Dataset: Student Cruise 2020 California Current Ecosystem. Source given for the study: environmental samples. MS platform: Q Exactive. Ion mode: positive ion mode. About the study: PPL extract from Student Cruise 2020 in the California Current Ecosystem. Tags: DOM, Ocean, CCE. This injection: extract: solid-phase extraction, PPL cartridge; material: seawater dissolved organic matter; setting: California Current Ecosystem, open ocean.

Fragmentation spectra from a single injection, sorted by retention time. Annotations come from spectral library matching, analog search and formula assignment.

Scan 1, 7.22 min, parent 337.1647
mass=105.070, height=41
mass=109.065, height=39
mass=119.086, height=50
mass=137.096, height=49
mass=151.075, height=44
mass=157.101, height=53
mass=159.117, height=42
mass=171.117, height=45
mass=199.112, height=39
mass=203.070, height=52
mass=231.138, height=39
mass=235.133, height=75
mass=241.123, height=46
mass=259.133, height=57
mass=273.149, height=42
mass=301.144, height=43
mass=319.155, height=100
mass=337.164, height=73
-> The ion is C18H25O6+.
Annotated peaks: 105.070 C8H9+; 109.065 C7H9O+; 119.086 C9H11+; 137.096 C9H13O+; 151.075 C9H11O2+ loss of C9H14O4; 157.101 C12H13+ loss of C6H12O6; 159.117 C12H15+ loss of C6H10O6; 171.117 C13H15+ loss of C5H10O6; 199.112 C14H15O+ loss of C4H10O5; 203.070 C12H11O3+ loss of C6H14O3; 231.138 C15H19O2+ loss of C3H6O4; 241.123 C16H17O2+ loss of C2H8O4; 259.133 C16H19O3+ loss of C2H6O3; 273.149 C17H21O3+ loss of CH2O2 + H2O; 301.144 C18H21O4+ loss of 2 H2O; 319.155 C18H23O5+ loss of H2O; 337.164 C18H25O6+ precursor

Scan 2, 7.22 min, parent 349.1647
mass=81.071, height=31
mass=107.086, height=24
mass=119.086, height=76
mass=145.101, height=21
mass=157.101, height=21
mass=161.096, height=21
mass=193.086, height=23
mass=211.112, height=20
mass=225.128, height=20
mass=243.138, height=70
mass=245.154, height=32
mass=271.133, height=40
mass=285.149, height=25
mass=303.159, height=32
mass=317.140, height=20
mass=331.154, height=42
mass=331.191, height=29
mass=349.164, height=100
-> The ion is C19H25O6+.
Annotated peaks: 81.071 C6H9+; 107.086 C8H11+; 119.086 C9H11+; 157.101 C12H13+ loss of C7H12O6; 161.096 C11H13O+ loss of C8H12O5; 193.086 C11H13O3+ loss of C8H12O3; 211.112 C15H15O+ loss of C4H10O5; 225.128 C16H17O+ loss of C3H8O5; 243.138 C16H19O2+ loss of C3H6O4; 245.154 C16H21O2+ loss of C3H4O4; 271.133 C17H19O3+ loss of C2H6O3; 285.149 C18H21O3+ loss of CH2O2 + H2O; 303.159 C18H23O4+ loss of CH2O2; 317.140 C18H21O5+ loss of CH4O; 349.164 C19H25O6+ precursor

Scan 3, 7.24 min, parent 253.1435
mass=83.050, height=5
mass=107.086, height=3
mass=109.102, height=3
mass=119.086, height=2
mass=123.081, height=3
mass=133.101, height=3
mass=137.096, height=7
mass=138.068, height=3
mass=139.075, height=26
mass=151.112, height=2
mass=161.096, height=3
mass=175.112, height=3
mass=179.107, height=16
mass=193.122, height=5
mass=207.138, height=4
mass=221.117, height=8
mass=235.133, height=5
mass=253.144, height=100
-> Likely formula C14H20O4 ([M+H]+, ion C14H21O4+).
Annotated peaks: 83.050 C5H7O+ loss of C9H14O3; 107.086 C8H11+ loss of C6H10O4; 109.102 C8H13+ loss of C6H8O4; 119.086 C9H11+ loss of C5H10O4; 123.081 C8H11O+ loss of C6H10O3; 137.096 C9H13O+ loss of C5H8O3; 138.068 C8H10O2+•; 139.075 C8H11O2+ loss of C6H10O2; 151.112 C10H15O+ loss of C4H6O3; 161.096 C11H13O+ loss of C3H8O3; 175.112 C12H15O+ loss of C2H6O3; 179.107 C11H15O2+ loss of C3H6O2; 193.122 C12H17O2+ loss of C2H4O2; 207.138 C13H19O2+ loss of CH2O2; 221.117 C13H17O3+ loss of CH4O; 253.144 C14H21O4+ precursor

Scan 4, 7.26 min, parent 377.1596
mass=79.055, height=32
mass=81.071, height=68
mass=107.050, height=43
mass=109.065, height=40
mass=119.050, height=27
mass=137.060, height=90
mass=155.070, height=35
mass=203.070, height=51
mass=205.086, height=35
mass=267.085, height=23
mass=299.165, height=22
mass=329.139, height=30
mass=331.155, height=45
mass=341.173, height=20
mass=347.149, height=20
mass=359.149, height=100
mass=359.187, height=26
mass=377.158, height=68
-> No annotation.

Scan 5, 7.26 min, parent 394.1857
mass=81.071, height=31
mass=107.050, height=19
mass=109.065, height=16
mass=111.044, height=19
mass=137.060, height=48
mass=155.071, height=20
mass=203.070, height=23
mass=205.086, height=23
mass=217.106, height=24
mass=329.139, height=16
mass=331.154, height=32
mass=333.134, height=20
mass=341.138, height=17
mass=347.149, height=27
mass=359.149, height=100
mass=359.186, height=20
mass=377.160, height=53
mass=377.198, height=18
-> Likely formula C20H24O7 ([M+NH4]+, ion C20H28NO7+).
Annotated peaks: 81.071 C6H9+; 107.050 C7H7O+; 109.065 C7H9O+; 111.044 C6H7O2+; 137.060 C8H9O2+; 155.071 C8H11O3+; 203.070 C12H11O3+ loss of C8H17NO4; 205.086 C12H13O3+ loss of C8H15NO4; 329.139 C19H21O5+ loss of CH7NO2; 331.154 C19H23O5+ loss of CH5NO2; 333.134 C18H21O6+ loss of C2H7NO; 347.149 C19H23O6+ loss of CH5NO; 359.149 C20H23O6+ loss of H2O + NH3

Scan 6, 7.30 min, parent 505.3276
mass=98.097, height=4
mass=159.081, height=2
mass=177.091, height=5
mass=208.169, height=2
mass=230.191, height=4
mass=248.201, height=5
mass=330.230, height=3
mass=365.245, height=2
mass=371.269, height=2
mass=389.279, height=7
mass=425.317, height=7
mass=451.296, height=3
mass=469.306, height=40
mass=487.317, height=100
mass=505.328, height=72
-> The ion is C28H45N2O6+.
Annotated peaks: 177.091 C11H13O2+; 248.201 C16H26NO+; 425.317 C27H41N2O2+ loss of CH4O4; 487.317 C28H43N2O5+ loss of H2O; 505.328 C28H45N2O6+ precursor

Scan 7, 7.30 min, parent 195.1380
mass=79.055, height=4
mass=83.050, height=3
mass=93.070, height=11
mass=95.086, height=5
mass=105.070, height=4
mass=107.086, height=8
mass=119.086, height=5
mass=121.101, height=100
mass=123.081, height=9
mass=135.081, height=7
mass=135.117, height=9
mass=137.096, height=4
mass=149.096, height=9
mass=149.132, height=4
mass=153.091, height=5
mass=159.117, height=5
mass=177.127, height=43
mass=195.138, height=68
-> The ion is C12H19O2+.
Annotated peaks: 79.055 C6H7+ loss of C6H12O2; 93.070 C7H9+ loss of C5H10O2; 95.086 C7H11+ loss of C5H8O2; 105.070 C8H9+ loss of C4H10O2; 107.086 C8H11+ loss of C4H8O2; 119.086 C9H11+ loss of C3H8O2; 123.081 C8H11O+ loss of C4H8O; 135.081 C9H11O+ loss of C3H8O; 135.117 C10H15+ loss of C2H4O2; 149.096 C10H13O+ loss of C2H6O; 153.091 C9H13O2+ loss of C3H6; 159.117 C12H15+ loss of 2 H2O; 177.127 C12H17O+ loss of H2O; 195.138 C12H19O2+ precursor

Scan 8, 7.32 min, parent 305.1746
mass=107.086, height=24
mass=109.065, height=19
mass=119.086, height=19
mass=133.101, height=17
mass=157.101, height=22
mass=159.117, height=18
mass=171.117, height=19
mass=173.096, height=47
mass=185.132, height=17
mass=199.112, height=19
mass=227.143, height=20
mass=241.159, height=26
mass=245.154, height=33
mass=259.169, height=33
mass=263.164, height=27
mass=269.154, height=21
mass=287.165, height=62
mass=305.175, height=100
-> The ion is C18H25O4+.
Annotated peaks: 107.086 C8H11+ loss of C10H14O4; 109.065 C7H9O+ loss of C11H16O3; 119.086 C9H11+ loss of C9H14O4; 157.101 C12H13+ loss of C6H12O4; 159.117 C12H15+ loss of C6H10O4; 171.117 C13H15+ loss of C5H10O4; 173.096 C12H13O+ loss of C6H12O3; 185.132 C14H17+ loss of C4H8O4; 199.112 C14H15O+ loss of C4H10O3; 227.143 C16H19O+ loss of C2H6O3; 241.159 C17H21O+ loss of CH2O2 + H2O; 245.154 C16H21O2+ loss of C2H4O2; 269.154 C18H21O2+ loss of 2 H2O; 287.165 C18H23O3+ loss of H2O; 305.175 C18H25O4+ precursor

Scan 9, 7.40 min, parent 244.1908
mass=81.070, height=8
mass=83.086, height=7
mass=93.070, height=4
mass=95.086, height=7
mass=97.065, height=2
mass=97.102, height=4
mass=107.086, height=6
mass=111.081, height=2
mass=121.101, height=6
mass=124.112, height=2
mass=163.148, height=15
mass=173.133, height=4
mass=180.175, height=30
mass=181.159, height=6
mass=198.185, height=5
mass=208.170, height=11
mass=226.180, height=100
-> Likely formula C13H25NO3 ([M+H]+, ion C13H26NO3+). Class: Fatty Acyls.
Annotated peaks: 81.070 C6H9+ loss of C7H17NO3; 83.086 C6H11+ loss of C7H15NO3; 95.086 C7H11+ loss of C6H15NO3; 97.102 C7H13+ loss of C6H13NO3; 107.086 C8H11+ loss of C5H15NO3; 163.148 C12H19+ loss of CH7NO3; 173.133 C13H17+ loss of H9NO3; 180.175 C12H22N+ loss of CH2O2 + H2O; 181.159 C12H21O+ loss of CH5NO2; 198.185 C12H24NO+ loss of CH2O2; 208.170 C13H22NO+ loss of 2 H2O; 226.180 C13H24NO2+ loss of H2O
Candidates for C13H25NO3 [M+H]+, with the chance of each: 13-amino-13-oxotridecanoic acid, NC(=O)CCCCCCCCCCCC(=O)O (in silico) 0.21; other 0.79

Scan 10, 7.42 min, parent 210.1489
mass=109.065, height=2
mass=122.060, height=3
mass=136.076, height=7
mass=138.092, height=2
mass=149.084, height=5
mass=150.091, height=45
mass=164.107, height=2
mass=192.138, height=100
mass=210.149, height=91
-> Likely formula C12H19NO2 ([M+H]+, ion C12H20NO2+).
Annotated peaks: 136.076 C8H10NO+ loss of C4H10O; 150.091 C9H12NO+ loss of C3H8O; 192.138 C12H18NO+ loss of H2O; 210.149 C12H20NO2+ precursor

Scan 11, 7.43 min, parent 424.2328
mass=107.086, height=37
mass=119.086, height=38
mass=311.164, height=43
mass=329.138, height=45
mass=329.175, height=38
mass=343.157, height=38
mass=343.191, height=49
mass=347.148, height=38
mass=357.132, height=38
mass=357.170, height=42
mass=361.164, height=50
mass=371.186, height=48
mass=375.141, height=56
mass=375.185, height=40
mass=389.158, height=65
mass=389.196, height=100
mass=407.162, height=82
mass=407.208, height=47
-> Likely formula C22H30O7 ([M+NH4]+, ion C22H34NO7+).
Annotated peaks: 107.086 C8H11+; 119.086 C9H11+; 311.164 C20H23O3+ loss of C2H11NO4; 343.191 C21H27O4+ loss of CH7NO3; 357.170 C21H25O5+ loss of CH9NO2; 371.186 C22H27O5+ loss of 2 H2O + NH3; 389.196 C22H29O6+ loss of H2O + NH3; 407.208 C22H31O7+ loss of NH3

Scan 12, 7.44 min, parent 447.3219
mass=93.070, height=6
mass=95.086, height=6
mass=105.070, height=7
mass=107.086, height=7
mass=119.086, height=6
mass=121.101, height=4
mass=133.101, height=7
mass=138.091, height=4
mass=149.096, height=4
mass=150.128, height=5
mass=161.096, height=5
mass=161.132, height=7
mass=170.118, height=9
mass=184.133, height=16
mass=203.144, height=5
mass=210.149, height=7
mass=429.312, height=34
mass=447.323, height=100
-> The ion is C26H43N2O4+.
Annotated peaks: 93.070 C7H9+; 95.086 C7H11+; 105.070 C8H9+; 107.086 C8H11+; 119.086 C9H11+; 138.091 C8H12NO+; 149.096 C10H13O+; 150.128 C10H16N+; 161.096 C11H13O+; 161.132 C12H17+; 170.118 C9H16NO2+; 184.133 C10H18NO2+; 203.144 C14H19O+; 210.149 C12H20NO2+; 429.312 C26H41N2O3+ loss of H2O; 447.323 C26H43N2O4+ precursor

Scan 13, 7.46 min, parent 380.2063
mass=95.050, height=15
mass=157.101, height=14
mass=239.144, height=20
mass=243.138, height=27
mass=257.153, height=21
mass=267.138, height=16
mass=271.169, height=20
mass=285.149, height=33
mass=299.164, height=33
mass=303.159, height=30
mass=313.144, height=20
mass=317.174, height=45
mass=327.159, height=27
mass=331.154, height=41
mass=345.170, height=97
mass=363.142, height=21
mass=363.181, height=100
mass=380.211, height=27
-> Likely formula C20H26O6 ([M+NH4]+, ion C20H30NO6+).
Annotated peaks: 95.050 C6H7O+; 157.101 C12H13+; 239.144 C17H19O+ loss of C3H11NO5; 243.138 C16H19O2+ loss of C4H11NO4; 267.138 C18H19O2+ loss of C2H11NO4; 285.149 C18H21O3+ loss of C2H9NO3; 299.164 C19H23O3+ loss of CH7NO3; 303.159 C18H23O4+ loss of C2H7NO2; 313.144 C19H21O4+ loss of CH9NO2; 327.159 C20H23O4+ loss of 2 H2O + NH3; 331.154 C19H23O5+ loss of CH7NO; 363.181 C20H27O6+ loss of NH3; 380.211 C20H30NO6+ precursor

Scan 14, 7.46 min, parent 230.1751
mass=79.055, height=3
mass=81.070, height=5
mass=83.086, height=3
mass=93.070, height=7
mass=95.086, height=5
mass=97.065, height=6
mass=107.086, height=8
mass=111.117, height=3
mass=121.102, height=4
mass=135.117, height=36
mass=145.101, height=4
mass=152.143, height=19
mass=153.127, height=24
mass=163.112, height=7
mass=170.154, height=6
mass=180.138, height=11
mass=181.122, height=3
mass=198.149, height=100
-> Likely formula C12H23NO3 ([M+H]+, ion C12H24NO3+).
Annotated peaks: 81.070 C6H9+ loss of C6H15NO3; 93.070 C7H9+ loss of C5H15NO3; 95.086 C7H11+ loss of C5H13NO3; 97.065 C6H9O+ loss of C6H15NO2; 107.086 C8H11+ loss of C4H13NO3; 135.117 C10H15+ loss of C2H9NO3; 152.143 C10H18N+ loss of C2H6O3; 153.127 C10H17O+ loss of C2H7NO2; 163.112 C11H15O+ loss of CH9NO2; 170.154 C10H20NO+ loss of C2H4O2; 180.138 C11H18NO+ loss of CH6O2; 198.149 C11H20NO2+ loss of CH4O

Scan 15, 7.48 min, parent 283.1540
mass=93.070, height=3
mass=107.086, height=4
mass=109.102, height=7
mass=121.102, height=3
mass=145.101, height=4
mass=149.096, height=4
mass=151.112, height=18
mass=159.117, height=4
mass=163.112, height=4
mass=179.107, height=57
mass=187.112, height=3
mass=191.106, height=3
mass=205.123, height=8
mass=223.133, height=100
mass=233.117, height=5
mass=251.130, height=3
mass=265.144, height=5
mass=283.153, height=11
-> Likely formula C15H22O5 ([M+H]+, ion C15H23O5+).
Annotated peaks: 107.086 C8H11+ loss of C7H12O5; 109.102 C8H13+ loss of C7H10O5; 151.112 C10H15O+ loss of C5H8O4; 179.107 C11H15O2+ loss of C4H8O3; 205.123 C13H17O2+ loss of C2H6O3; 223.133 C13H19O3+ loss of C2H4O2; 233.117 C14H17O3+ loss of CH6O2; 265.144 C15H21O4+ loss of H2O; 283.153 C15H23O5+ precursor

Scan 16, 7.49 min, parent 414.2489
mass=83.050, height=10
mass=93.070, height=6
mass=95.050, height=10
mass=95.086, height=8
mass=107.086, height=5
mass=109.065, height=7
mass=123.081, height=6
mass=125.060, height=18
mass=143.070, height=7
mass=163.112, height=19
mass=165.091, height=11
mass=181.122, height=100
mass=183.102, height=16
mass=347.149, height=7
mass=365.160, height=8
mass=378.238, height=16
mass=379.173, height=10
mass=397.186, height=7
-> Likely formula C21H32O7 ([M+NH4]+, ion C21H36NO7+).
Annotated peaks: 83.050 C5H7O+; 93.070 C7H9+; 95.050 C6H7O+; 95.086 C7H11+; 107.086 C8H11+; 109.065 C7H9O+; 123.081 C8H11O+; 125.060 C7H9O2+; 143.070 C7H11O3+; 163.112 C11H15O+; 165.091 C10H13O2+; 181.122 C11H17O2+; 183.102 C10H15O3+

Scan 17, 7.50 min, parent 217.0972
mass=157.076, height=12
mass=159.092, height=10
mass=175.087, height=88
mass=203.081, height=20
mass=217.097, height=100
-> Likely formula C12H12N2O2 ([M+H]+, ion C12H13N2O2+).
Annotated peaks: 157.076 C10H9N2+ loss of C2H4O2; 159.092 C10H11N2+ loss of C2H2O2; 175.087 C10H11N2O+ loss of C2H2O; 203.081 C11H11N2O2+ loss of CH2; 217.097 C12H13N2O2+ precursor

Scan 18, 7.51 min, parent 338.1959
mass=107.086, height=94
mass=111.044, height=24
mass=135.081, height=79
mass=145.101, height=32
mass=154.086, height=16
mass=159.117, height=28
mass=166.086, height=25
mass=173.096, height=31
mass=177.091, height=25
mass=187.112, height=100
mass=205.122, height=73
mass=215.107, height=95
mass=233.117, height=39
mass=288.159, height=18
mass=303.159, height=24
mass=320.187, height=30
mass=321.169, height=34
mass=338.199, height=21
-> The ion is C18H28NO5+.
Annotated peaks: 107.086 C8H11+; 111.044 C6H7O2+; 135.081 C9H11O+; 154.086 C8H12NO2+ loss of C10H16O3; 159.117 C12H15+ loss of C6H13NO5; 166.086 C9H12NO2+ loss of C9H16O3; 173.096 C12H13O+ loss of C6H15NO4; 177.091 C11H13O2+ loss of C7H15NO3; 187.112 C13H15O+ loss of C5H13NO4; 205.122 C13H17O2+ loss of C5H11NO3; 233.117 C14H17O3+ loss of C4H11NO2; 320.187 C18H26NO4+ loss of H2O; 338.199 C18H28NO5+ precursor

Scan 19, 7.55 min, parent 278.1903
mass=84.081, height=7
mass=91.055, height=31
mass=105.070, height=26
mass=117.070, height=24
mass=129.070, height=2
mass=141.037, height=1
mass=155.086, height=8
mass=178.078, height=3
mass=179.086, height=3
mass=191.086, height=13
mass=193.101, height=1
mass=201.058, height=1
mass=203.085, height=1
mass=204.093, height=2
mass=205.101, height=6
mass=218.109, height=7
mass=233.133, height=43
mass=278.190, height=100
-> The ion is C20H24N+.
Annotated peaks: 84.081 C5H10N+ loss of C15H14; 91.055 C7H7+ loss of C13H17N; 105.070 C8H9+ loss of C12H15N; 117.070 C9H9+ loss of C11H15N; 129.070 C10H9+ loss of C10H15N; 155.086 C12H11+ loss of C8H13N; 179.086 C14H11+ loss of C6H13N; 191.086 C15H11+ loss of C5H13N; 205.101 C16H13+ loss of C4H11N; 233.133 C18H17+ loss of C2H7N; 278.190 C20H24N+ precursor

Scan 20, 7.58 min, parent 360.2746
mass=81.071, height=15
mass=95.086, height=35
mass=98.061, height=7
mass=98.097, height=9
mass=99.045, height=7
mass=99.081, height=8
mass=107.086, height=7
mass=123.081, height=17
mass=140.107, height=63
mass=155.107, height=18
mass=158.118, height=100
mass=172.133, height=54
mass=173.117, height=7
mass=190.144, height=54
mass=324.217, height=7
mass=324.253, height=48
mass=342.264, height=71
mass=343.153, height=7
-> Likely formula C19H37NO5 ([M+H]+, ion C19H38NO5+).
Annotated peaks: 81.071 C6H9+; 95.086 C7H11+; 98.061 C5H8NO+; 98.097 C6H12N+; 99.045 C5H7O2+; 99.081 C6H11O+; 107.086 C8H11+; 123.081 C8H11O+; 140.107 C8H14NO+; 155.107 C9H15O2+; 158.118 C8H16NO2+; 172.133 C9H18NO2+ loss of C10H20O3; 173.117 C9H17O3+ loss of C10H21NO2; 190.144 C9H20NO3+ loss of C10H18O2; 342.264 C19H36NO4+ loss of H2O

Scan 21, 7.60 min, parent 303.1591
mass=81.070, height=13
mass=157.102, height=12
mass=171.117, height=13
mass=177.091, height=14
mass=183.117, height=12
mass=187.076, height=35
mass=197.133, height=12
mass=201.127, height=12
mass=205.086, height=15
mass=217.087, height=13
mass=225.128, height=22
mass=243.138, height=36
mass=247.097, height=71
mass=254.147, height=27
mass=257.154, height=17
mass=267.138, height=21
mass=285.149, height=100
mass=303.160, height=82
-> The ion is C18H23O4+.
Annotated peaks: 81.070 C6H9+; 157.102 C12H13+ loss of C6H10O4; 171.117 C13H15+ loss of C5H8O4; 177.091 C11H13O2+ loss of C7H10O2; 183.117 C14H15+ loss of C4H8O4; 187.076 C12H11O2+ loss of C6H12O2; 197.133 C15H17+ loss of C3H6O4; 201.127 C14H17O+ loss of C4H6O3; 205.086 C12H13O3+ loss of C6H10O; 217.087 C13H13O3+ loss of C5H10O; 225.128 C16H17O+ loss of C2H6O3; 243.138 C16H19O2+ loss of C2H4O2; 247.097 C14H15O4+ loss of C4H8; 257.154 C17H21O2+ loss of CH2O2; 267.138 C18H19O2+ loss of 2 H2O; 285.149 C18H21O3+ loss of H2O; 303.160 C18H23O4+ precursor

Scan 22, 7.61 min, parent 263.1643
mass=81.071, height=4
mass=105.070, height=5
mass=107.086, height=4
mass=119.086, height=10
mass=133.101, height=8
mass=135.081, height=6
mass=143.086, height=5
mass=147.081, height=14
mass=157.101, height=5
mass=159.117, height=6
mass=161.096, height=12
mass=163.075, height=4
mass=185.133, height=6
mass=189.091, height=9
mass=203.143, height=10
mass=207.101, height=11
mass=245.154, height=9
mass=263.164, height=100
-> The ion is C16H23O3+.
Annotated peaks: 81.071 C6H9+ loss of C10H14O3; 105.070 C8H9+ loss of C8H14O3; 107.086 C8H11+ loss of C8H12O3; 119.086 C9H11+ loss of C7H12O3; 135.081 C9H11O+ loss of C7H12O2; 143.086 C11H11+ loss of C5H12O3; 147.081 C10H11O+ loss of C6H12O2; 157.101 C12H13+ loss of C4H10O3; 159.117 C12H15+ loss of C4H8O3; 161.096 C11H13O+ loss of C5H10O2; 163.075 C10H11O2+ loss of C6H12O; 185.133 C14H17+ loss of C2H6O3; 189.091 C12H13O2+ loss of C4H10O; 203.143 C14H19O+ loss of C2H4O2; 207.101 C12H15O3+ loss of C4H8; 245.154 C16H21O2+ loss of H2O; 263.164 C16H23O3+ precursor

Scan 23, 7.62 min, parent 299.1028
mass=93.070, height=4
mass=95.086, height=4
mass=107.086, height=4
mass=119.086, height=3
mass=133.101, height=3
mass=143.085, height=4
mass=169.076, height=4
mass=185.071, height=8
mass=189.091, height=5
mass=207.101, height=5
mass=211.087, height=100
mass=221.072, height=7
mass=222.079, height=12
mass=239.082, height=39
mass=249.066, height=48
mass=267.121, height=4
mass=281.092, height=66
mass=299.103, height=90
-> Likely formula C16H14N2O4 ([M+H]+, ion C16H15N2O4+).
Annotated peaks: 107.086 C8H11+ loss of C8H4N2O4; 185.071 C11H9N2O+ loss of C5H6O3; 189.091 C12H13O2+ loss of C4H2N2O2; 211.087 C13H11N2O+ loss of C3H4O3; 221.072 C14H9N2O+ loss of C2H6O3; 222.079 C14H10N2O+•; 239.082 C14H11N2O2+ loss of C2H4O2; 249.066 C15H9N2O2+ loss of CH6O2; 281.092 C16H13N2O3+ loss of H2O; 299.103 C16H15N2O4+ precursor
Candidates for C16H14N2O4 [M+H]+, with the chance of each: COC(=O)C(O)CC(=O)c1nccc2c1[nH]c1ccccc12 (in silico) 0.15; other 0.85

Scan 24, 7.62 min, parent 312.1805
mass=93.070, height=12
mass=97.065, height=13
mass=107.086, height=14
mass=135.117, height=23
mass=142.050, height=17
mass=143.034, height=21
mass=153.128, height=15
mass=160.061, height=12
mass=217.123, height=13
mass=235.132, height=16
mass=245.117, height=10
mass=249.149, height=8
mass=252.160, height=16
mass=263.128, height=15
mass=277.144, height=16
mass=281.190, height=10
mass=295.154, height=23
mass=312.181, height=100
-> The ion is C16H26NO5+.
Annotated peaks: 93.070 C7H9+; 97.065 C6H9O+; 107.086 C8H11+; 135.117 C10H15+ loss of C6H11NO5; 143.034 C6H7O4+ loss of C10H19NO; 153.128 C10H17O+ loss of C6H9NO4; 160.061 C6H10NO4+ loss of C10H16O; 217.123 C14H17O2+ loss of C2H9NO3; 249.149 C15H21O3+ loss of CH5NO2; 252.160 C14H22NO3+ loss of C2H4O2; 263.128 C15H19O4+ loss of CH7NO; 277.144 C16H21O4+ loss of H2O + NH3; 295.154 C16H23O5+ loss of NH3; 312.181 C16H26NO5+ precursor

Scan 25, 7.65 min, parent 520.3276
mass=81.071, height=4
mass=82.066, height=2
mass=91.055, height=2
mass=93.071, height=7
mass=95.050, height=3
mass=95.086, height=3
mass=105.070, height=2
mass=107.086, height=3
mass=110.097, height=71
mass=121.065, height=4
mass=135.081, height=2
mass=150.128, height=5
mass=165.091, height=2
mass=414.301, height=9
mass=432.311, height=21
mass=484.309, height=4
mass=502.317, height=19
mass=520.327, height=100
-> The ion is C29H46NO7+.
Annotated peaks: 81.071 C6H9+; 93.071 C7H9+; 110.097 C7H12N+; 121.065 C8H9O+; 150.128 C10H16N+; 414.301 C26H40NO3+ loss of C3H6O4; 432.311 C26H42NO4+ loss of C3H4O3; 502.317 C29H44NO6+ loss of H2O; 520.327 C29H46NO7+ precursor

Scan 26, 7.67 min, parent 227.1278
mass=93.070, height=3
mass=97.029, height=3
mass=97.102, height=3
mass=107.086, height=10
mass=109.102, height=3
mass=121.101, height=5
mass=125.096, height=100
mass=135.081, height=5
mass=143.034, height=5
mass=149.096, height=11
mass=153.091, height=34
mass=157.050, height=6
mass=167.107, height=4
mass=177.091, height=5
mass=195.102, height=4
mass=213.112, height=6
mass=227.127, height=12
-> Likely formula C12H18O4 ([M+H]+, ion C12H19O4+).
Annotated peaks: 107.086 C8H11+ loss of C4H8O4; 125.096 C8H13O+ loss of C4H6O3; 135.081 C9H11O+ loss of C3H8O3; 143.034 C6H7O4+ loss of C6H12; 149.096 C10H13O+ loss of C2H6O3; 153.091 C9H13O2+ loss of C3H6O2; 157.050 C7H9O4+ loss of C5H10; 177.091 C11H13O2+ loss of CH6O2; 213.112 C11H17O4+ loss of CH2; 227.127 C12H19O4+ precursor

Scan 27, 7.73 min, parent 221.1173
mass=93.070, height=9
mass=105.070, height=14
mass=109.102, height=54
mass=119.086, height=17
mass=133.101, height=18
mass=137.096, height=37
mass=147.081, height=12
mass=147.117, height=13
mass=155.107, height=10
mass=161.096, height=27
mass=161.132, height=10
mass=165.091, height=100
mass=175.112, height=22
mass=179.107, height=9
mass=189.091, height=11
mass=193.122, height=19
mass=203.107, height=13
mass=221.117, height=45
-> The ion is C13H17O3+.
Annotated peaks: 93.070 C7H9+ loss of C6H8O3; 105.070 C8H9+ loss of C5H8O3; 109.102 C8H13+ loss of C5H4O3; 119.086 C9H11+ loss of C4H6O3; 137.096 C9H13O+ loss of C4H4O2; 147.081 C10H11O+ loss of C3H6O2; 147.117 C11H15+ loss of C2H2O3; 155.107 C9H15O2+ loss of C4H2O; 161.096 C11H13O+ loss of C2H4O2; 165.091 C10H13O2+ loss of C3H4O; 175.112 C12H15O+ loss of CH2O2; 179.107 C11H15O2+ loss of C2H2O; 189.091 C12H13O2+ loss of CH4O; 193.122 C12H17O2+ loss of CO; 203.107 C13H15O2+ loss of H2O; 221.117 C13H17O3+ precursor

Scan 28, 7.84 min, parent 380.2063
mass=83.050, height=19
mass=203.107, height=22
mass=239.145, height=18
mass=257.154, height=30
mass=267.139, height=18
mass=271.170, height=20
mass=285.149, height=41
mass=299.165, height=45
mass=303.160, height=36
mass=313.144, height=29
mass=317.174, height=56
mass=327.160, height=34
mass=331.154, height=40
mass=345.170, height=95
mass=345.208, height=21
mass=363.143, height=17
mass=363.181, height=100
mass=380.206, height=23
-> Likely formula C20H26O6 ([M+NH4]+, ion C20H30NO6+).
Annotated peaks: 83.050 C5H7O+; 203.107 C13H15O2+ loss of C7H15NO4; 239.145 C17H19O+ loss of C3H11NO5; 257.154 C17H21O2+ loss of C3H9NO4; 267.139 C18H19O2+ loss of C2H11NO4; 271.170 C18H23O2+ loss of C2H7NO4; 285.149 C18H21O3+ loss of C2H9NO3; 299.165 C19H23O3+ loss of CH7NO3; 303.160 C18H23O4+ loss of C2H7NO2; 313.144 C19H21O4+ loss of CH9NO2; 327.160 C20H23O4+ loss of 2 H2O + NH3; 331.154 C19H23O5+ loss of CH7NO; 345.170 C20H25O5+ loss of H2O + NH3; 363.181 C20H27O6+ loss of NH3; 380.206 C20H30NO6+ precursor

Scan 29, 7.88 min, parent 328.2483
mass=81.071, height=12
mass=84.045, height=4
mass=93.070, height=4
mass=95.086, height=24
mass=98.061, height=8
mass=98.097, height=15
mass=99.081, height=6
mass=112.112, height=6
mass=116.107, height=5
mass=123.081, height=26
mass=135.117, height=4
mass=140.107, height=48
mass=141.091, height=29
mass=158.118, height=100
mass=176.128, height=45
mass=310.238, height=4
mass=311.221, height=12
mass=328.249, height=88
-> Level 3: C18H33NO4 | [M+H]+ | CC(C)CC1NC(=O)CCCCCCCC(C)OC(=O)CC1O or isomer.
Annotated peaks: 112.112 C7H14N+; 116.107 C6H14NO+; 123.081 C8H11O+; 135.117 C10H15+ loss of C8H19NO4; 140.107 C8H14NO+ loss of C10H20O3; 158.118 C8H16NO2+ loss of C10H18O2; 176.128 C8H18NO3+ loss of C10H16O; 310.238 C18H32NO3+ loss of H2O; 328.249 C18H34NO4+ precursor
